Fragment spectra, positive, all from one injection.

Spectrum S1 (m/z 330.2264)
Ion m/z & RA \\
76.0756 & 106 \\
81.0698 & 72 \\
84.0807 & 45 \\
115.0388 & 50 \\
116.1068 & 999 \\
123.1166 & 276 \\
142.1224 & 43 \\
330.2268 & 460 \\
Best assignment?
Ion C17H32NO5+, likely [M+H]+ of C17H31NO5; structure open. (p = 0.97). Retention 163 s.
Possible structures for C17H31NO5 [M+H]+ (probability): COCCN1C(C)(C)CC(OC(=O)CCCC(=O)O)CC1(C)C (in silico): 0.09; COCCN1C(C)(C)CC(OC(=O)CCC(=O)OC)CC1(C)C (in silico): 0.06; something else: 0.85
Fragment ions: 76.0756 C3H10NO+; 81.0698 C6H9+; 84.0807 C5H10N+; 115.0388 C5H7O3+; 116.1068 C6H14NO+; 123.1166 C9H15+; 142.1224 C8H16NO+; 330.2268 C17H32NO5+ precursor

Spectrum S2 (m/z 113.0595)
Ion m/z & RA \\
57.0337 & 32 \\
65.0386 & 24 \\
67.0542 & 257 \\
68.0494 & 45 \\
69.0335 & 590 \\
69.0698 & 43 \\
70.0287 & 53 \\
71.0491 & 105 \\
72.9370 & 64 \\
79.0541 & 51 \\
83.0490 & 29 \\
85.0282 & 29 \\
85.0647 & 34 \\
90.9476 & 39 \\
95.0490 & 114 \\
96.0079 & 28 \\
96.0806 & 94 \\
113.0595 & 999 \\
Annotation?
Composition C6H9O2+; not identified further. (p = 1.00). Retention 164 s.
Possible structures for C6H10O3 [M+H-H2O]+ (probability): (Hydroxyethyl)methacrylate, C=C(C)C(=O)OCCO: 0.14; something else: 0.86
Fragment ions: 57.0337 C3H5O+ loss of C3H4O; 65.0386 C5H5+ loss of CH4O2; 67.0542 C5H7+ loss of CH2O2; 69.0335 C4H5O+ loss of C2H4O; 69.0698 C5H9+ loss of CO2; 71.0491 C4H7O+ loss of C2H2O; 83.0490 C5H7O+ loss of CH2O; 85.0282 C4H5O2+ loss of C2H4; 85.0647 C5H9O+ loss of CO; 95.0490 C6H7O+ loss of H2O; 113.0595 C6H9O2+ precursor

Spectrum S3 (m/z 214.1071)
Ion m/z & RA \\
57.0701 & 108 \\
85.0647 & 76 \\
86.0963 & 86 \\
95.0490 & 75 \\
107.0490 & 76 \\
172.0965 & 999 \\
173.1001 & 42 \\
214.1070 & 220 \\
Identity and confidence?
Composition C10H16NO4+; not identified further. (p = 1.00). Retention 165 s.
Fragment ions: 57.0701 C4H9+; 85.0647 C5H9O+; 95.0490 C6H7O+; 107.0490 C7H7O+; 172.0965 C8H14NO3+ loss of C2H2O; 214.1070 C10H16NO4+ precursor

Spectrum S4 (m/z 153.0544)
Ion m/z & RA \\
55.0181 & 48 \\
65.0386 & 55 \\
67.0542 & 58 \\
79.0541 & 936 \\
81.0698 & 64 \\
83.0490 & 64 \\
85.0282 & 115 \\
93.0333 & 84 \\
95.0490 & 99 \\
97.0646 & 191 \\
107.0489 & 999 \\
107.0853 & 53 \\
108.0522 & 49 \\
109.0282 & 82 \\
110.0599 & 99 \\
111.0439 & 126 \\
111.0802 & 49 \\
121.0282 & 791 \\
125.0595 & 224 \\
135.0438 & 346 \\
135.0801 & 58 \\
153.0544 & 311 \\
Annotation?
Composition C8H9O3+; not identified further. Possibly formed in the source. (p = 1.00). Retention 166 s.
Fragment ions: 55.0181 C3H3O+ loss of C5H6O2; 65.0386 C5H5+ loss of C3H4O3; 67.0542 C5H7+ loss of C3H2O3; 79.0541 C6H7+ loss of C2H2O3; 81.0698 C6H9+ loss of C2O3; 83.0490 C5H7O+ loss of C3H2O2; 85.0282 C4H5O2+ loss of C4H4O; 93.0333 C6H5O+ loss of C2H4O2; 95.0490 C6H7O+ loss of C2H2O2; 97.0646 C6H9O+ loss of C2O2; 107.0489 C7H7O+ loss of CH2O2; 109.0282 C6H5O2+ loss of C2H4O; 111.0439 C6H7O2+ loss of C2H2O; 121.0282 C7H5O2+ loss of CH4O; 125.0595 C7H9O2+ loss of CO; 135.0438 C8H7O2+ loss of H2O; 153.0544 C8H9O3+ precursor

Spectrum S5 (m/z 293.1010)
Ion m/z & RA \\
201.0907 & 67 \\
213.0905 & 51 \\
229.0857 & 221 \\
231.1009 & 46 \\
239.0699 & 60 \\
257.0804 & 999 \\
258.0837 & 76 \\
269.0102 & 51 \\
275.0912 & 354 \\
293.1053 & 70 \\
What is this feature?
[M+H]+ of C15H16O6. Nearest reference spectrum Altenuene, COc1cc(O)c2c(c1)C1=CC(O)C(O)CC1(C)OC2=O; the fit is partial, so an isomer is as likely. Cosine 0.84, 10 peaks. Retention 166 s.
Fragment ions: 213.0905 C14H13O2+ loss of CH4O4; 229.0857 C14H13O3+ loss of CH2O2 + H2O; 231.1009 C14H15O3+ loss of CH2O3; 239.0699 C15H11O3+ loss of 3 H2O; 257.0804 C15H13O4+ loss of 2 H2O; 275.0912 C15H15O5+ loss of H2O

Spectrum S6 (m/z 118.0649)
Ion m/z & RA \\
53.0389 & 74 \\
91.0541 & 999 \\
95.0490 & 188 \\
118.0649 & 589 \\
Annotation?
Composition C8H8N+; not identified further. (p = 1.00). Retention 166 s.
Fragment ions: 53.0389 C4H5+ loss of C4H3N; 91.0541 C7H7+ loss of HCN

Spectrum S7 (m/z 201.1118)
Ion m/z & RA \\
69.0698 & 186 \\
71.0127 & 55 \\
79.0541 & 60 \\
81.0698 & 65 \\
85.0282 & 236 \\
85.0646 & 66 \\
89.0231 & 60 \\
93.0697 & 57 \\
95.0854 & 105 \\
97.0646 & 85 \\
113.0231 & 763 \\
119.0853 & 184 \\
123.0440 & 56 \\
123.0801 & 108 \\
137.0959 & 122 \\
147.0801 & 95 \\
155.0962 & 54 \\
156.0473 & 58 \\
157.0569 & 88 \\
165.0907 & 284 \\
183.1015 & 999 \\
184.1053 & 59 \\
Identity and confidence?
Composition C10H17O4+; not identified further. (p = 1.00). Retention 167 s.
Fragment ions: 69.0698 C5H9+; 71.0127 C3H3O2+; 79.0541 C6H7+; 81.0698 C6H9+; 85.0282 C4H5O2+; 85.0646 C5H9O+; 89.0231 C3H5O3+; 93.0697 C7H9+; 95.0854 C7H11+; 97.0646 C6H9O+; 113.0231 C5H5O3+ loss of C5H12O; 119.0853 C9H11+ loss of CH6O4; 123.0440 C7H7O2+ loss of C3H10O2; 123.0801 C8H11O+ loss of C2H6O3; 137.0959 C9H13O+ loss of CH2O2 + H2O; 147.0801 C10H11O+ loss of 3 H2O; 165.0907 C10H13O2+ loss of 2 H2O; 183.1015 C10H15O3+ loss of H2O

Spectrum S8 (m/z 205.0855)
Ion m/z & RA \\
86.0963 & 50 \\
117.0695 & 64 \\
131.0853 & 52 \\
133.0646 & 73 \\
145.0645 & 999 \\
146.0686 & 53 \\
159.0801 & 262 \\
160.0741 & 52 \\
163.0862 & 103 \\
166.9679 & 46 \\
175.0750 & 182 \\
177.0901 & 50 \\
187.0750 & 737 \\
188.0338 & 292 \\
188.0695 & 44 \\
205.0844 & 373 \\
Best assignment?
Composition C12H13O3+; not identified further. (p = 0.99). Retention 169 s.
Fragment ions: 117.0695 C9H9+ loss of C3H4O3; 131.0853 C10H11+ loss of C2H2O3; 133.0646 C9H9O+ loss of C3H4O2; 145.0645 C10H9O+ loss of C2H4O2; 159.0801 C11H11O+ loss of CH2O2; 175.0750 C11H11O2+ loss of CH2O; 177.0901 C11H13O2+ loss of CO; 187.0750 C12H11O2+ loss of H2O; 205.0844 C12H13O3+ precursor

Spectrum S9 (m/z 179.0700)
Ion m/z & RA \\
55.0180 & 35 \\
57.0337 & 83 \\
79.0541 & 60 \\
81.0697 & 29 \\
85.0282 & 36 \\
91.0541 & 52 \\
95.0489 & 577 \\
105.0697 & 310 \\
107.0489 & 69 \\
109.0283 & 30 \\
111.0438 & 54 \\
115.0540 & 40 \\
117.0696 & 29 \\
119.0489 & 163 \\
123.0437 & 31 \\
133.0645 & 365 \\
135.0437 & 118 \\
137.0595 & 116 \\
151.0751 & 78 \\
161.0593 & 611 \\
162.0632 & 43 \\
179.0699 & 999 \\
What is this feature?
Ion C10H11O3+, likely [M+H]+ of C10H10O3; structure open. (p = 0.87). Retention 169 s.
Fragment ions: 55.0180 C3H3O+; 57.0337 C3H5O+; 79.0541 C6H7+; 81.0697 C6H9+ loss of C4H2O3; 85.0282 C4H5O2+ loss of C6H6O; 91.0541 C7H7+ loss of C3H4O3; 95.0489 C6H7O+ loss of C4H4O2; 105.0697 C8H9+ loss of C2H2O3; 107.0489 C7H7O+ loss of C3H4O2; 109.0283 C6H5O2+ loss of C4H6O; 111.0438 C6H7O2+ loss of C4H4O; 115.0540 C9H7+ loss of CH2O2 + H2O; 117.0696 C9H9+ loss of CH2O3; 119.0489 C8H7O+ loss of C2H4O2; 123.0437 C7H7O2+ loss of C3H4O; 133.0645 C9H9O+ loss of CH2O2; 135.0437 C8H7O2+ loss of C2H4O; 137.0595 C8H9O2+ loss of C2H2O; 151.0751 C9H11O2+ loss of CO; 161.0593 C10H9O2+ loss of H2O; 179.0699 C10H11O3+ precursor

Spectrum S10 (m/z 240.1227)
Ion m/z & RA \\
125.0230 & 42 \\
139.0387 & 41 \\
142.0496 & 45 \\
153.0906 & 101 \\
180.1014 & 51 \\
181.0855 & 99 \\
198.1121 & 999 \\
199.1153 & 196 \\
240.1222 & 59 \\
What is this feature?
Ion C12H18NO4+, likely [M+H]+ of C12H17NO4; structure open. (p = 0.96). Retention 172 s.
Fragment ions: 125.0230 C6H5O3+; 139.0387 C7H7O3+; 142.0496 C6H8NO3+ loss of C6H10O; 153.0906 C9H13O2+ loss of C3H5NO2; 180.1014 C10H14NO2+ loss of C2H4O2; 181.0855 C10H13O3+ loss of C2H5NO; 198.1121 C10H16NO3+ loss of C2H2O; 240.1222 C12H18NO4+ precursor

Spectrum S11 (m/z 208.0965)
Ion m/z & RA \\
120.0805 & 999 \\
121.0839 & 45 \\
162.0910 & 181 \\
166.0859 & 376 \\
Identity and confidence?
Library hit: N-acetylphenylalanine; C11H13NO3; [M+H]+; CC(=O)NC(Cc1ccccc1)C(=O)O. Retention 173 s.
Fragment ions: 120.0805 C8H10N+ phenylalanine immonium; 162.0910 C10H12NO+ loss of CH2O2; 166.0859 C9H12NO2+ loss of C2H2O

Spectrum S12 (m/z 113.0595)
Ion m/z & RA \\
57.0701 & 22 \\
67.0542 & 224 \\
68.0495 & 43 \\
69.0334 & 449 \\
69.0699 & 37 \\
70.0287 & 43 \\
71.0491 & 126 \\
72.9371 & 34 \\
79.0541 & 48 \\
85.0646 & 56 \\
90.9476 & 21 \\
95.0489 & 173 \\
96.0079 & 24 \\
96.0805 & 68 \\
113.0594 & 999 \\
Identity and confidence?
Composition C6H9O2+; not identified further. Possibly formed in the source. (p = 1.00). Retention 174 s.
Fragment ions: 57.0701 C4H9+ loss of C2O2; 67.0542 C5H7+ loss of CH2O2; 69.0334 C4H5O+ loss of C2H4O; 69.0699 C5H9+ loss of CO2; 71.0491 C4H7O+ loss of C2H2O; 85.0646 C5H9O+ loss of CO; 95.0489 C6H7O+ loss of H2O; 113.0594 C6H9O2+ precursor

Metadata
Source: Alternaria
Instrument: Q Exactive
Study design: Nearly 200 Alternaria isolates from a citizen-science soil collection were cultured in duplicate on Cheerios solid medium and extracted with ethyl acetate. LC-MS/MS profiling was used to assess chemical feature and scaffold diversity across ITS-based clades.
Run details: time: 3 weeks; extract: ethyl acetate; material: fungal culture extract; method: C18 reverse phase, positive ESI, Q Exactive
Dataset: Chemical and Genetic Fungal Diversity
Tags: LCMS, ALTERNARIA
